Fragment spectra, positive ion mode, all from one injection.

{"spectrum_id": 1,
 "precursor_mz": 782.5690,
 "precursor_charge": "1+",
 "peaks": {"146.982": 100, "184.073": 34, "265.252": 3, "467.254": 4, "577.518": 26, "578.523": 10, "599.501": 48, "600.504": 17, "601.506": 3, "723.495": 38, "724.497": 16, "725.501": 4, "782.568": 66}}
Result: C42H82NNaO8P+; most likely C42H82NO8P as [M+Na]+. No structure assigned. Likely class: Glycerophospholipids. Elutes at 974 s.
Peak assignments: 146.982 = C2H5NaO4P+; 723.495 = C39H73NaO8P+ (loss of C3H9N); 782.568 = C42H82NNaO8P+ (precursor)

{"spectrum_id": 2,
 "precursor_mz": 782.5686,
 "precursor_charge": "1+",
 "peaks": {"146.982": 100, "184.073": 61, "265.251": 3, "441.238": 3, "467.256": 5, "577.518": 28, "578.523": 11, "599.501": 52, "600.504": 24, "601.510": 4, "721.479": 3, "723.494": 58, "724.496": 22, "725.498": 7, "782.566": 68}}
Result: C42H82NNaO8P+; most likely C42H82NO8P as [M+Na]+. No structure assigned. Elutes at 973 s.
Peak assignments: 146.982 = C2H5NaO4P+; 467.256 = C23H41NaO6P+; 723.494 = C39H73NaO8P+ (loss of C3H9N); 782.566 = C42H82NNaO8P+ (precursor)

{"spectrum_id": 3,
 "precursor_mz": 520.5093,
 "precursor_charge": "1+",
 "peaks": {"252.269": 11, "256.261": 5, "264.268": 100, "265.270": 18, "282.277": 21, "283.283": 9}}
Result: Lipid: Cer 18:1;O2/16:0 (C34H67NO3, [M+H-H2O]+). Elutes at 766 s.
Peak assignments: 252.269 = C17H34N+; 256.261 = C16H34NO+; 264.268 = C18H34N+; 282.277 = C18H36NO+

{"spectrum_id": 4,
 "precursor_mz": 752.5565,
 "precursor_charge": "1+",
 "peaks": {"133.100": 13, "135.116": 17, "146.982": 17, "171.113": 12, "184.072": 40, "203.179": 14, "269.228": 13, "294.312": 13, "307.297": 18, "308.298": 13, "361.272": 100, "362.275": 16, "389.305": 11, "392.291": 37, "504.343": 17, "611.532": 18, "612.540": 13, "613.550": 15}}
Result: Composition C43H79NO7P+; not identified further. Elutes at 983 s.
Peak assignments: 133.100 = C10H13+; 135.116 = C10H15+; 203.179 = C15H23+; 294.312 = C20H40N+; 307.297 = C21H39O+; 361.272 = C23H37O3+; 389.305 = C25H41O3+; 504.343 = C26H51NO6P+

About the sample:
Species: Homo sapiens
Instrument: maXis
Material: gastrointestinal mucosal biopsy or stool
Method: organic extract, maXis
Study: Human dataset
Accession: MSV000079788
